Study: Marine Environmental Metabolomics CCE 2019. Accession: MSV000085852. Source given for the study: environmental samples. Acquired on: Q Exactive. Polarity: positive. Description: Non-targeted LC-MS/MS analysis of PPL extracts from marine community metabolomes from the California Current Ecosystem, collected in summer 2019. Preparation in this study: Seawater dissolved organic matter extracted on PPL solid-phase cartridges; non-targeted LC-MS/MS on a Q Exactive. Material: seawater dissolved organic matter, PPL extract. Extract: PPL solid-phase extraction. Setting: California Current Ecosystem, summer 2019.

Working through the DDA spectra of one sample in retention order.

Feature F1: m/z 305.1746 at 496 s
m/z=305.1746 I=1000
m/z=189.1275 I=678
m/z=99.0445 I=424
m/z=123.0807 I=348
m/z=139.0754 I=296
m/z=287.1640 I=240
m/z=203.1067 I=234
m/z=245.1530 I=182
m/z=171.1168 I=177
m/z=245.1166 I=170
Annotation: Composition C18H25O4+; not identified further. Estimated probability 1.00.
Peaks: m/z 99.0445 C5H7O2+; m/z 123.0807 C8H11O+; m/z 139.0754 C8H11O2+; m/z 171.1168 C13H15+; m/z 189.1275 C13H17O+; m/z 203.1067 C13H15O2+; m/z 287.1640 C18H23O3+; m/z 305.1746 C18H25O4+ precursor

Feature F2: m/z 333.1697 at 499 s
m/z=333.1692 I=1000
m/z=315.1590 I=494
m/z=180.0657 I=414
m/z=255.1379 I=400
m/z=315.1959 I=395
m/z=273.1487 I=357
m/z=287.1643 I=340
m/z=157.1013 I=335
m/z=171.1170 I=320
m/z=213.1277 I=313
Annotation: Composition C19H25O5+; not identified further. Estimated probability 1.00.
Peaks: m/z 171.1170 C13H15+; m/z 213.1277 C15H17O+; m/z 255.1379 C17H19O2+; m/z 273.1487 C17H21O3+; m/z 287.1643 C18H23O3+; m/z 315.1590 C19H23O4+; m/z 333.1692 C19H25O5+ precursor

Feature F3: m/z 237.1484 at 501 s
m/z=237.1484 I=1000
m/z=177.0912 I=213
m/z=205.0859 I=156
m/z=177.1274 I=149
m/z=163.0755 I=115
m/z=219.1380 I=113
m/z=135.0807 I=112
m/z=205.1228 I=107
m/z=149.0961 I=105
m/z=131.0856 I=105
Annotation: Composition C14H21O3+; not identified further. Estimated probability 1.00.
Peaks: m/z 131.0856 C10H11+; m/z 135.0807 C9H11O+; m/z 149.0961 C10H13O+; m/z 163.0755 C10H11O2+; m/z 177.0912 C11H13O2+; m/z 177.1274 C12H17O+; m/z 205.1228 C13H17O2+; m/z 219.1380 C14H19O2+; m/z 237.1484 C14H21O3+ precursor

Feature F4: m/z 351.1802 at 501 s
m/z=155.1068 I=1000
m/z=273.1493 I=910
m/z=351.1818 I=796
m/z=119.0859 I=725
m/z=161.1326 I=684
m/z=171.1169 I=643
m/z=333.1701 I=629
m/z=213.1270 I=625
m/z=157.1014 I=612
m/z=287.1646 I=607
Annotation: Composition C19H27O6+; not identified further. Estimated probability 1.00.
Peaks: m/z 119.0859 C9H11+; m/z 155.1068 C9H15O2+; m/z 161.1326 C12H17+; m/z 171.1169 C13H15+; m/z 213.1270 C15H17O+; m/z 273.1493 C17H21O3+; m/z 287.1646 C18H23O3+; m/z 333.1701 C19H25O5+; m/z 351.1818 C19H27O6+ precursor

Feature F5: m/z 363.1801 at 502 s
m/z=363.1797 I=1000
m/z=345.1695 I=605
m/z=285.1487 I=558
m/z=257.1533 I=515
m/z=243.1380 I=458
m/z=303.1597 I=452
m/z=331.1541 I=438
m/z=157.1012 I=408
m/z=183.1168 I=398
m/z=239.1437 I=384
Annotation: Composition C20H27O6+; not identified further. Estimated probability 1.00.
Peaks: m/z 183.1168 C14H15+; m/z 239.1437 C17H19O+; m/z 243.1380 C16H19O2+; m/z 257.1533 C17H21O2+; m/z 285.1487 C18H21O3+; m/z 303.1597 C18H23O4+; m/z 331.1541 C19H23O5+; m/z 345.1695 C20H25O5+; m/z 363.1797 C20H27O6+ precursor

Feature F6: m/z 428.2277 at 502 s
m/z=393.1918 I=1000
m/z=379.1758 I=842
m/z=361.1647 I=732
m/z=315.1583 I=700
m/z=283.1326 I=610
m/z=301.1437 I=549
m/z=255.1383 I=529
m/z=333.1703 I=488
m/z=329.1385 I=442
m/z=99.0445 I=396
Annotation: Ion C21H34NO8+, likely [M+NH4]+ of C21H30O8; structure open. Estimated probability 0.97.
Peaks: m/z 99.0445 C5H7O2+; m/z 283.1326 C18H19O3+; m/z 301.1437 C18H21O4+; m/z 329.1385 C19H21O5+; m/z 333.1703 C19H25O5+; m/z 361.1647 C20H25O6+; m/z 379.1758 C20H27O7+; m/z 393.1918 C21H29O7+

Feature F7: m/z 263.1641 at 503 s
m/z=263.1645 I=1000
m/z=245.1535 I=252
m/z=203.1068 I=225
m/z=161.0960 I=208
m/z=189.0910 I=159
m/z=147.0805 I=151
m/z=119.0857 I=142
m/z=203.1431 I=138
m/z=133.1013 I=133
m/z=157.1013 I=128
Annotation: Composition C16H23O3+; not identified further. Estimated probability 1.00.
Peaks: m/z 119.0857 C9H11+; m/z 147.0805 C10H11O+; m/z 161.0960 C11H13O+; m/z 189.0910 C12H13O2+; m/z 203.1068 C13H15O2+; m/z 203.1431 C14H19O+; m/z 245.1535 C16H21O2+; m/z 263.1645 C16H23O3+ precursor

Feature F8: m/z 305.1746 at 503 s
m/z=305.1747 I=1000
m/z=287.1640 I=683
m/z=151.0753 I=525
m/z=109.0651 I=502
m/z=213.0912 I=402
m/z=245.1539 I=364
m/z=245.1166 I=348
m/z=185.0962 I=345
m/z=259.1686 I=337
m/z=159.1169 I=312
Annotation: Composition C18H25O4+; not identified further. Estimated probability 1.00.
Peaks: m/z 109.0651 C7H9O+; m/z 151.0753 C9H11O2+; m/z 159.1169 C12H15+; m/z 185.0962 C13H13O+; m/z 245.1539 C16H21O2+; m/z 287.1640 C18H23O3+; m/z 305.1747 C18H25O4+ precursor

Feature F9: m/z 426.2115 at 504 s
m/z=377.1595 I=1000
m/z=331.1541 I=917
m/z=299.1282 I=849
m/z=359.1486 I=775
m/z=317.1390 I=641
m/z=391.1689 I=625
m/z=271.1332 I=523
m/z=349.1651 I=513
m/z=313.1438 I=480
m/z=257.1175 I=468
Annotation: Ion C21H32NO8+, likely [M+NH4]+ of C21H28O8; structure open. Estimated probability 0.97.
Peaks: m/z 299.1282 C18H19O4+; m/z 313.1438 C19H21O4+; m/z 317.1390 C18H21O5+; m/z 331.1541 C19H23O5+; m/z 349.1651 C19H25O6+; m/z 359.1486 C20H23O6+; m/z 377.1595 C20H25O7+

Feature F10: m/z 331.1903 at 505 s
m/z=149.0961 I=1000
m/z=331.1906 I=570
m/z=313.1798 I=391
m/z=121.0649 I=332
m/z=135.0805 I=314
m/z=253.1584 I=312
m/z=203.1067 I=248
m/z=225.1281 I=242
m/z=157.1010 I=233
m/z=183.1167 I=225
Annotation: Composition C20H27O4+; not identified further. Estimated probability 1.00.
Peaks: m/z 121.0649 C8H9O+; m/z 135.0805 C9H11O+; m/z 149.0961 C10H13O+; m/z 183.1167 C14H15+; m/z 203.1067 C13H15O2+; m/z 225.1281 C16H17O+; m/z 253.1584 C18H21O+; m/z 313.1798 C20H25O3+; m/z 331.1906 C20H27O4+ precursor

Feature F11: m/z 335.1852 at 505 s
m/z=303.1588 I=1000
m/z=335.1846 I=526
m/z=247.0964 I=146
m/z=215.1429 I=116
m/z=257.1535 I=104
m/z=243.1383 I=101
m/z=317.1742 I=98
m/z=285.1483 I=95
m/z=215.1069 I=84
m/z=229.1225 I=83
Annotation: Composition C19H27O5+; not identified further. Estimated probability 1.00.
Peaks: m/z 215.1069 C14H15O2+; m/z 215.1429 C15H19O+; m/z 229.1225 C15H17O2+; m/z 243.1383 C16H19O2+; m/z 247.0964 C14H15O4+; m/z 257.1535 C17H21O2+; m/z 285.1483 C18H21O3+; m/z 303.1588 C18H23O4+; m/z 335.1846 C19H27O5+ precursor

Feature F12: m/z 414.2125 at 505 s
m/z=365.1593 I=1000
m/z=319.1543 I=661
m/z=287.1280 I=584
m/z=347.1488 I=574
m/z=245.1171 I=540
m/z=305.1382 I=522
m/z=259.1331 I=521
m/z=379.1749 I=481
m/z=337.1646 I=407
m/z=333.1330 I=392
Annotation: Ion C20H32NO8+, likely [M+NH4]+ of C20H28O8; structure open. Estimated probability 0.95.
Peaks: m/z 287.1280 C17H19O4+; m/z 305.1382 C17H21O5+; m/z 319.1543 C18H23O5+; m/z 333.1330 C18H21O6+; m/z 337.1646 C18H25O6+; m/z 347.1488 C19H23O6+; m/z 365.1593 C19H25O7+; m/z 379.1749 C20H27O7+
